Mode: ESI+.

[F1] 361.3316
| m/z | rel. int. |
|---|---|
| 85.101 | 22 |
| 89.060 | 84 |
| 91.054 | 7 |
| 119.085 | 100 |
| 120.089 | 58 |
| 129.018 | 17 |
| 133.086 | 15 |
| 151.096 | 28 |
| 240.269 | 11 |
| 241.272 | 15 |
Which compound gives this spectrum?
Ion C21H45O4+, likely [M+H]+ of C21H44O4; structure open. RT = 11.7 min.
Fragment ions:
85.101 C6H13+
91.054 C7H7+
119.085 C9H11+
151.096 C6H15O4+
Chance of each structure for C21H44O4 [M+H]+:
2-[2-(2-pentadecoxyethoxy)ethoxy]ethanol, CCCCCCCCCCCCCCCOCCOCCOCCO, p=0.34
2-[2-[2-(3,7,11-trimethyldodecoxy)ethoxy]ethoxy]ethanol, CC(C)CCCC(C)CCCC(C)CCOCCOCCOCCO, p=0.04
other, p=0.62

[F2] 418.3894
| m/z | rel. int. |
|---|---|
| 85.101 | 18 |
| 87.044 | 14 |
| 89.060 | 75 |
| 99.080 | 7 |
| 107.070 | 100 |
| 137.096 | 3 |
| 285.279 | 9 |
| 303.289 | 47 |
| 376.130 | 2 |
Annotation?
The ion is C24H52NO4+. RT = 12.1 min.
Fragment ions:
85.101 C6H13+
87.044 C4H7O2+
99.080 C6H11O+
107.070 C4H11O3+
285.279 C18H37O2+
303.289 C18H39O3+

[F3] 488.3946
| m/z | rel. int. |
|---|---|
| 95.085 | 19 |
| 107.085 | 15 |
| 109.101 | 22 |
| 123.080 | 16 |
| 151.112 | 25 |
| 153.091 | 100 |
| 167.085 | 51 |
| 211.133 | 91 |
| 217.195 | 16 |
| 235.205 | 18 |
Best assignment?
The ion is C27H54NO6+. RT = 12.0 min.
Fragment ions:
95.085 C7H11+
107.085 C8H11+
109.101 C8H13+
123.080 C8H11O+
151.112 C10H15O+
153.091 C9H13O2+
167.085 C13H11+
211.133 C12H19O3+
217.195 C16H25+
235.205 C16H27O+

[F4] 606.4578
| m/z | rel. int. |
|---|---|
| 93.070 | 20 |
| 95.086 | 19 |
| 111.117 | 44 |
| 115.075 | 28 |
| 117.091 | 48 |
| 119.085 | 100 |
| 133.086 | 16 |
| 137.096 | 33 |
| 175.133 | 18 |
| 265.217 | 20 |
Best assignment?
The ion is C30H65NNaO9+. Another ion of the same compound would help confirm this. RT = 11.2 min.
Fragment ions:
93.070 C7H9+
95.086 C7H11+
111.117 C8H15+
115.075 C6H11O2+
117.091 C6H13O2+
119.085 C9H11+
133.086 C6H13O3+
137.096 C9H13O+
175.133 C9H19O3+
265.217 C17H29O2+

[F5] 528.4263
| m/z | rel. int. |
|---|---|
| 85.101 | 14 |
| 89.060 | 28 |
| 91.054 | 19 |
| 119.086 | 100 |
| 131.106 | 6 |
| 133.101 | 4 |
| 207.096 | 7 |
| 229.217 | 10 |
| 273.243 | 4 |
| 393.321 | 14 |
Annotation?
Tentative composition C30H58NO6+. RT = 11.7 min.
Fragment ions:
85.101 C6H13+
91.054 C7H7+
119.086 C9H11+
131.106 C7H15O2+
229.217 C14H29O2+
273.243 C16H33O3+
393.321 C21H45O6+

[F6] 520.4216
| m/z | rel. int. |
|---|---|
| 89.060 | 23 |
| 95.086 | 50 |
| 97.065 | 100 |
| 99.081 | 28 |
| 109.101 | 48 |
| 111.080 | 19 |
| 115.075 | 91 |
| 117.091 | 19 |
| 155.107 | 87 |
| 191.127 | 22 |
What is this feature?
Ion C28H58NO7+, likely [M+NH4]+ of C28H54O7; structure open. RT = 11.5 min.
Fragment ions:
95.086 C7H11+
97.065 C6H9O+
99.081 C6H11O+
109.101 C8H13+
111.080 C7H11O+
115.075 C6H11O2+
117.091 C6H13O2+
155.107 C9H15O2+
191.127 C9H19O4+

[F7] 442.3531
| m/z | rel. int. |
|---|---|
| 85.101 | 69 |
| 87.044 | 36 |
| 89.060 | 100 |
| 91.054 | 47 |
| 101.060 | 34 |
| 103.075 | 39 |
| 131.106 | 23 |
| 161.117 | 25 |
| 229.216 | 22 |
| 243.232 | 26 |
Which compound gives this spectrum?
Tentative composition C25H48NO5+. RT = 11.5 min.
Fragment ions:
85.101 C6H13+
87.044 C4H7O2+
91.054 C7H7+
101.060 C5H9O2+
103.075 C5H11O2+
131.106 C7H15O2+
161.117 C8H17O3+
229.216 C14H29O2+
243.232 C15H31O2+

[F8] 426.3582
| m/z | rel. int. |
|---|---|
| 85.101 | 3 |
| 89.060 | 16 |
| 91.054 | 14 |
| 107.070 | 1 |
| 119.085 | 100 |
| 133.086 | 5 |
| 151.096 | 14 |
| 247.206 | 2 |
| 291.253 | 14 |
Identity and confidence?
The ion is C25H48NO4+. RT = 11.6 min.
Fragment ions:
91.054 C7H7+
119.085 C9H11+
151.096 C6H15O4+
291.253 C16H35O4+

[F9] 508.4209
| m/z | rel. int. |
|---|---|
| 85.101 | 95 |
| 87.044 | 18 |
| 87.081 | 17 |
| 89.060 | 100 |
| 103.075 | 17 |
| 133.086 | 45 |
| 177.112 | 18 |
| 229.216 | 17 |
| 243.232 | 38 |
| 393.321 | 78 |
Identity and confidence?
Ion C27H58NO7+, likely [M+NH4]+ of C27H54O7; structure open. RT = 11.2 min.
Fragment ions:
85.101 C6H13+
87.044 C4H7O2+
87.081 C5H11O+
103.075 C5H11O2+
229.216 C14H29O2+
243.232 C15H31O2+
393.321 C21H45O6+

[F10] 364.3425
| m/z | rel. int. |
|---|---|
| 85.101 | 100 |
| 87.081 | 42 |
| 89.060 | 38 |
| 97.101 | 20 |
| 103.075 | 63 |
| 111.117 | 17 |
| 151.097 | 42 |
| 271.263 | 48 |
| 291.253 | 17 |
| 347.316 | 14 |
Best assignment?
Ion C20H46NO4+, likely [M+NH4]+ of C20H42O4; structure open. RT = 11.3 min.
Fragment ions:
85.101 C6H13+
87.081 C5H11O+
97.101 C7H13+
103.075 C5H11O2+
111.117 C8H15+
151.097 C6H15O4+
271.263 C17H35O2+ (loss of C3H11NO2)
291.253 C16H35O4+ (loss of C4H11N)
347.316 C20H43O4+ (loss of NH3)
Chance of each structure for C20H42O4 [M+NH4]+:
2-[2-(2-tetradecoxyethoxy)ethoxy]ethanol, CCCCCCCCCCCCCCOCCOCCOCCO, p=0.10
CCCCCCCCCCCCOCCOCC(C)OCC(C)O (in silico), p=0.06
other, p=0.84

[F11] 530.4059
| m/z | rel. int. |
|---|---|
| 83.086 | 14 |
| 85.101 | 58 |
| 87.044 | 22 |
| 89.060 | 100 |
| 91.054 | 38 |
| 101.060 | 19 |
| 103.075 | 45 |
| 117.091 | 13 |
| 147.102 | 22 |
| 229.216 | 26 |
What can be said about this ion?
Ion C29H56NO7+, likely [M+NH4]+ of C29H52O7; structure open. RT = 11.4 min.
Fragment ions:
83.086 C6H11+
85.101 C6H13+
87.044 C4H7O2+
91.054 C7H7+
101.060 C5H9O2+
103.075 C5H11O2+
117.091 C6H13O2+
147.102 C7H15O3+
229.216 C14H29O2+

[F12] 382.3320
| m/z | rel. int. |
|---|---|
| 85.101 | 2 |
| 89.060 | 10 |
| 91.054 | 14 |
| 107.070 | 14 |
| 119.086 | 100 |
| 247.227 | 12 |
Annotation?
Tentative composition C23H44NO3+. RT = 11.7 min.
Fragment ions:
91.054 C7H7+
107.070 C4H11O3+
119.086 C9H11+
247.227 C14H31O3+

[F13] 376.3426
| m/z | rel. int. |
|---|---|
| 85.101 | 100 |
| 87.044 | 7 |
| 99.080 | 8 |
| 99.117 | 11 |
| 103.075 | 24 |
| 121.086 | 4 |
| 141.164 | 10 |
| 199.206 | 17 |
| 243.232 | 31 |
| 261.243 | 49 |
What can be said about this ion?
Ion C21H46NO4+, likely [M+NH4]+ of C21H42O4; structure open. RT = 11.4 min.
Fragment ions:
85.101 C6H13+
87.044 C4H7O2+
99.080 C6H11O+
99.117 C7H15+
103.075 C5H11O2+
141.164 C10H21+
199.206 C13H27O+
243.232 C15H31O2+
261.243 C15H33O3+

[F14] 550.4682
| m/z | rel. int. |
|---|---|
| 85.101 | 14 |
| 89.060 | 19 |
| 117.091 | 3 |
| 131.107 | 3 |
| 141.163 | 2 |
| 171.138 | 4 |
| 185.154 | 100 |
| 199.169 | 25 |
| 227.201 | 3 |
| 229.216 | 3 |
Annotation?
Ion C30H64NO7+, likely [M+NH4]+ of C30H60O7; structure open. RT = 12.4 min.
Fragment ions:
85.101 C6H13+
185.154 C11H21O2+
199.169 C12H23O2+
Chance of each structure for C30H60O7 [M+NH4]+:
CCCCCCCCCCOCCOCCOCCOCCOCCOC(=O)CCCCCCCCC, p=0.13
CCCCCCCCCCCOCCOCCOCCOCCOCCOC(=O)CCCCCCCC (in silico), p=0.09
other, p=0.78

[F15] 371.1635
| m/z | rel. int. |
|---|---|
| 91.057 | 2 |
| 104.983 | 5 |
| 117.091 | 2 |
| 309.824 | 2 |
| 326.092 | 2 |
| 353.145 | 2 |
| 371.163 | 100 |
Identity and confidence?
No confident match or formula. RT = 12.4 min

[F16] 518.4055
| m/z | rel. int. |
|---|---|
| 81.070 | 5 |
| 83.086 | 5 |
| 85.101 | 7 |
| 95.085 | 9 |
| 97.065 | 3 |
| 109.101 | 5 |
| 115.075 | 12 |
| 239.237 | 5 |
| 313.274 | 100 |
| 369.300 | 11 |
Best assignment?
Tentative composition C28H56NO7+. RT = 11.9 min.
Fragment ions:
81.070 C6H9+
83.086 C6H11+
85.101 C6H13+
95.085 C7H11+
109.101 C8H13+
115.075 C6H11O2+
239.237 C16H31O+
313.274 C19H37O3+
369.300 C22H41O4+

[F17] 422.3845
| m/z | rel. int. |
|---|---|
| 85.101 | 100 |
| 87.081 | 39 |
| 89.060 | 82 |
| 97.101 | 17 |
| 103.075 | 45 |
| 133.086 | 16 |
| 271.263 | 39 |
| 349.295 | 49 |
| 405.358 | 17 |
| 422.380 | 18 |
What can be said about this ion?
Ion C23H52NO5+, likely [M+NH4]+ of C23H48O5; structure open. RT = 11.5 min.
Fragment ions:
85.101 C6H13+
87.081 C5H11O+
97.101 C7H13+
103.075 C5H11O2+
349.295 C19H41O5+ (loss of C4H11N)
405.358 C23H49O5+ (loss of NH3)
422.380 precursor
Chance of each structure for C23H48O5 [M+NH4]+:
CCCCCCCCCCCCOCCOCC(C)OCC(C)OCC(C)O (in silico), p=0.17
other, p=0.83

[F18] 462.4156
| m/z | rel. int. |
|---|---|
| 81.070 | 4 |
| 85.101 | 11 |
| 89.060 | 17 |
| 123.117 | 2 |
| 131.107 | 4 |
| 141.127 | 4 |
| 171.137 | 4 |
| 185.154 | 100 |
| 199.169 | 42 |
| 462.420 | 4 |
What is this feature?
Ion C26H56NO5+, likely [M+NH4]+ of C26H52O5; structure open. RT = 12.7 min.
Fragment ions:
85.101 C6H13+
141.127 C9H17O+
171.137 C10H19O2+
185.154 C11H21O2+
199.169 C12H23O2+
462.420 precursor
Chance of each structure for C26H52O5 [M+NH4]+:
CCCCCCCCCCCOCCOCCOCCOC(=O)CCCCCCCC (in silico), p=0.20
other, p=0.80

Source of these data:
Source given for the study: environmental samples
Acquired on: Q Exactive
Preparation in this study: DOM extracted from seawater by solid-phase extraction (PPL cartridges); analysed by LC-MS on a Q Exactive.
Run details: material: coral reef seawater dissolved organic matter; setting: coral reef; method: Q Exactive LC-MS; extract: solid-phase extraction (PPL)
Dataset: DOM - Curacao Coral Reef
